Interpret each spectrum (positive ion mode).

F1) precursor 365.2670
strong (>30%): 347.258 [C22H35O3+] 365.267 [precursor]
medium (5-30%): 57.070 [C4H9+] 64.076 71.086 [C5H11+] 79.054 [C6H7+] 81.070 [C6H9+] 83.086 [C6H11+] 85.065 [C5H9O+] 91.054 [C7H7+] 93.070 [C7H9+] 95.086 [C7H11+] 99.080 [C6H11O+] 107.086 [C8H11+] 109.101 [C8H13+] 119.085 [C9H11+] 121.101 [C9H13+] 123.080 [C8H11O+] 125.096 [C8H13O+] 131.086 [C10H11+] 133.101 [C10H13+] 141.091 [C8H13O2+] 163.112 [C11H15O+] 193.121 216.913 247.023 273.181 291.195 [C18H27O3+]
-> Ion formula probably C22H37O4+. It comes off at 380 s.

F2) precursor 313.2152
strong (>30%): 81.070 [C6H9+] 313.215 [precursor]
medium (5-30%): 57.070 [C4H9+] 71.086 [C5H11+] 83.085 [C6H11+] 85.065 [C5H9O+] 85.101 [C6H13+] 95.085 [C7H11+] 107.049 [C7H7O+] 159.117 [C12H15+]
weak (<5%): 55.055 [C4H7+] 57.034 [C3H5O+] 67.055 [C5H7+] 69.070 91.054 [C7H7+] 93.070 [C7H9+] 97.101 [C7H13+] 107.085 [C8H11+] 109.101 [C8H13+] 113.096 [C7H13O+] 133.101 [C10H13+] 142.134 291.933
-> Composition C21H29O2+; not identified further. It comes off at 387 s.

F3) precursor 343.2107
strong (>30%): 57.070 [C4H9+] 69.070 [C5H9+] 127.111 [C8H15O+] 143.070 [C7H11O3+]
medium (5-30%): 67.055 [C5H7+] 79.054 [C6H7+] 95.086 [C7H11+] 97.065 [C6H9O+] 109.101 [C8H13+] 125.059 [C7H9O2+] 161.080 [C7H13O4+] 199.096 [C10H15O4+] 343.211 [precursor]
weak (<5%): 73.065 [C4H9O+] 83.086 93.069 97.101 99.044 99.081 107.085 111.080 115.075 [C6H11O2+] 121.101 133.101 137.096 147.117 [C11H15+] 163.112 242.864
-> Composition C18H31O6+; not identified further. It comes off at 326 s.

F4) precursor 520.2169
strong (>30%): 149.060 [C9H9O2+]
medium (5-30%): 99.044 [C5H7O2+] 104.107 105.033 [C7H5O+] 184.073 [C9H12O4+•] 193.086 [C11H13O3+]
weak (<5%): 86.097 93.070 150.063 293.101 337.128
-> Composition C26H34NO10+; not identified further. Likely class: Benzene and substituted derivatives. It comes off at 358 s.

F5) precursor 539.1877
strong (>30%): 125.096 [C8H13O+] 539.189 [precursor]
medium (5-30%): 55.055 [C4H7+] 67.055 [C5H7+] 69.070 [C5H9+] 71.086 [C5H11+] 79.054 [C6H7+] 81.070 [C6H9+] 83.086 [C6H11+] 85.065 [C5H9O+] 91.054 [C7H7+] 93.070 [C7H9+] 95.085 [C7H11+] 97.101 [C7H13+] 99.081 [C6H11O+] 107.085 [C8H11+] 109.101 [C8H13+] 119.086 [C9H11+] 121.101 [C9H13+] 123.080 [C8H11O+] 135.081 [C9H11O+] 147.117 [C11H15+] 149.096 [C10H13O+] 155.107 [C9H15O2+] 189.112 [C9H17O4+] 227.128 [C12H19O4+] 245.136 [C10H22NaO5+] 319.917
-> Ion C27H32NaO10+, likely [M+Na]+ of C27H32O10; structure open. Likely class: Benzene and substituted derivatives. This ion alone may not settle the call. It comes off at 374 s.

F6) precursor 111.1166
strong (>30%): 55.055 [C4H7+] 69.070 [C5H9+]
medium (5-30%): 55.018 67.054 [C5H7+] 70.942 87.004 88.004 88.952 93.070 97.009
weak (<5%): 53.003 56.058 68.058 69.034 69.045 70.066 70.074 82.073 83.049 83.060 83.086 89.002 91.054 96.009
-> Composition C8H15+; not identified further. It comes off at 431 s.

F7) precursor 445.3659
strong (>30%): 81.070 [C6H9+] 95.085 [C7H11+] 109.101 [C8H13+] 191.106 [C12H15O2+] 287.199 [C19H27O2+] 427.357 [C29H47O2+] 445.367 [precursor]
medium (5-30%): 57.070 [C4H9+] 69.070 [C5H9+] 83.085 [C6H11+] 93.070 [C7H9+] 97.101 [C7H13+] 107.085 [C8H11+] 121.101 [C9H13+] 125.096 [C8H13O+] 133.101 [C10H13+] 135.117 [C10H15+] 145.101 [C11H13+] 147.117 [C11H15+] 157.101 [C12H13+] 161.096 [C11H13O+] 173.096 [C12H13O+] 175.112 [C12H15O+] 185.132 [C14H17+] 269.189 273.185 [C18H25O2+] 409.345 [C29H45O+] 428.360
-> Ion C29H49O3+, likely [M+H]+ of C29H48O3; structure open. Likely class: Steroids and steroid derivatives. It comes off at 415 s.

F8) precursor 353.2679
strong (>30%): 67.055 [C5H7+] 81.070 [C6H9+] 95.086 [C7H11+] 109.101 [C8H13+]
medium (5-30%): 55.055 [C4H7+] 57.070 [C4H9+] 69.070 [C5H9+] 71.086 [C5H11+] 79.054 [C6H7+] 83.085 [C6H11+] 85.101 [C6H13+] 93.070 [C7H9+] 99.080 [C6H11O+] 105.070 [C8H9+] 107.086 [C8H11+] 113.096 [C7H13O+] 119.085 [C9H11+] 121.101 [C9H13+] 123.117 [C9H15+] 125.096 [C8H13O+] 127.112 [C8H15O+] 133.101 [C10H13+] 135.116 [C10H15+] 137.132 [C10H17+] 147.117 [C11H15+] 149.133 [C11H17+] 279.232 [C18H31O2+] 353.266 [precursor]
-> Composition C21H37O4+; not identified further. It comes off at 378 s.

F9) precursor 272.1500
strong (>30%): 230.140 [C12H16N5+] 272.150 [precursor]
medium (5-30%): 124.087 [C6H10N3+] 148.087 [C8H10N3+] 189.113 [C10H13N4+] 190.097 [C10H12N3O+] 213.114 [C12H13N4+] 231.124 [C12H15N4O+]
weak (<5%): 58.066 [C3H8N+] 61.030 107.061 [C6H7N2+] 165.073 185.088 211.251
-> Ion formula probably C14H18N5O+. This ion alone may not settle the call. It comes off at 706 s.

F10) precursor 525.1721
strong (>30%): 125.096 [C8H13O+] 525.171 [precursor]
medium (5-30%): 55.055 [C4H7+] 67.054 [C5H7+] 79.054 [C6H7+] 81.070 [C6H9+] 83.086 [C6H11+] 91.054 [C7H7+] 93.070 [C7H9+] 95.049 [C6H7O+] 95.085 [C7H11+] 97.101 [C7H13+] 99.044 [C5H7O2+] 107.085 [C8H11+] 109.101 [C8H13+] 121.101 [C9H13+] 123.080 [C8H11O+] 145.101 [C11H13+] 153.090 [C9H13O2+] 163.111 [C11H15O+] 189.112 [C9H17O4+] 227.128 [C12H19O4+] 337.275
weak (<5%): 111.081 [C7H11O+] 151.075 [C9H11O2+] 209.115 [C10H18NaO3+] 234.887 302.208
-> Ion C26H30NaO10+, likely [M+Na]+ of C26H30O10; structure open. Likely class: Benzene and substituted derivatives. This ion alone may not settle the call. It comes off at 358 s.

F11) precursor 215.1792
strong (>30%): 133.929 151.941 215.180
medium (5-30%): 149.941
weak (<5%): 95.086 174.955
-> No annotation. It comes off at 521 s.

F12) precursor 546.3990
strong (>30%): 71.086 [C5H11+] 89.060 133.086
medium (5-30%): 57.070 [C4H9+] 58.057 69.034 [C4H5O+] 85.101 [C6H13+] 87.044 [C4H7O2+] 93.070 [C7H9+] 107.085 [C8H11+] 121.065 [C8H9O+] 125.096 [C8H13O+] 147.080 [C10H11O+] 165.091 [C10H13O2+] 174.168 189.112 [C9H17O4+] 209.117 [C12H17O3+] 247.205 [C17H27O+] 291.230 299.821 347.769
-> Ion C29H56NO8+, likely [M+NH4]+ of C29H52O8; structure open. Likely class: Phenol ethers. It comes off at 413 s.
Chance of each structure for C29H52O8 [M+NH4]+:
  0.49 CCCCCCCCCc1ccc(OCCOCCOCCOCCOCCOCCOCCO)cc1
  0.06 CCCCCCC(C)(C)c1ccc(OCCOCCOCCOCCOCCOCCOCCO)cc1
  0.05 CCC(C)CCC(CC)c1ccc(OCCOCCOCCOCCOCCOCCOCCO)cc1
  0.03 CC(C)CCCCCCc1ccc(OCCOCCOCCOCCOCCOCCOCCO)cc1
  0.37 none of these

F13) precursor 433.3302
strong (>30%): 255.210 [C19H27+] 273.221 [C19H29O+] 415.319 [C27H43O3+]
medium (5-30%): 67.055 [C5H7+] 77.951 81.070 [C6H9+] 82.001 85.065 [C5H9O+] 93.070 [C7H9+] 95.085 [C7H11+] 107.085 [C8H11+] 109.101 [C8H13+] 119.086 [C9H11+] 121.100 [C9H13+] 123.080 [C8H11O+] 125.096 [C8H13O+] 133.101 [C10H13+] 145.101 [C11H13+] 147.117 [C11H15+] 149.133 [C11H17+] 161.132 [C12H17+] 185.133 [C14H17+] 256.214 274.227
-> Composition C27H45O4+; not identified further. It comes off at 409 s.

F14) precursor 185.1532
strong (>30%): 55.055 [C4H7+] 69.070 [C5H9+] 83.086 [C6H11+] 93.070 [C7H9+] 121.101 [C9H13+] 149.133 [C11H17+]
medium (5-30%): 57.070 [C4H9+] 67.055 [C5H7+] 71.086 [C5H11+] 79.054 [C6H7+] 81.070 [C6H9+] 84.959 95.085 [C7H11+] 97.065 [C6H9O+] 97.101 [C7H13+] 107.085 [C8H11+] 109.101 [C8H13+] 111.081 [C7H11O+] 120.965 125.060 125.096 [C8H13O+] 125.133 [C9H17+] 129.070 143.085 153.055 157.101 167.143 [C11H19O+] 170.109
-> Composition C11H21O2+; not identified further. It comes off at 419 s.

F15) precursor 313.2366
strong (>30%): 67.055 [C5H7+] 69.070 [C5H9+] 81.070 [C6H9+] 85.101 [C6H13+] 95.085 [C7H11+] 97.101 [C7H13+] 109.101 [C8H13+] 113.096 [C7H13O+]
medium (5-30%): 55.055 [C4H7+] 57.070 [C4H9+] 71.086 [C5H11+] 83.085 [C6H11+] 91.054 [C7H7+] 93.070 [C7H9+] 107.086 [C8H11+] 111.081 [C7H11O+] 111.117 [C8H15+] 119.086 [C9H11+] 121.101 [C9H13+] 123.117 [C9H15+] 125.096 [C8H13O+] 127.112 [C8H15O+] 133.101 [C10H13+] 137.132 [C10H17+] 145.101 [C11H13+] 203.179 239.201 257.211
-> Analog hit: FA 18:2;O | [M+H]+ | delta +15.9949 | +O. Ion C18H33O4+, neutral C18H32O4. Treat the relationship as a lead only. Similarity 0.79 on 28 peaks. It comes off at 339 s.

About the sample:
Species: Homo sapiens
Instrument: Q Exactive
Sample metadata: extract: ethanol-water (9:1); time: visit 1; treatment: sleep restriction/sleep loss; method: C18 reverse phase, positive mode, Q Exactive; material: stool
Data set: ONR Primary - Stool
Tags: metabolomics, GNPS, Humans, Sleep
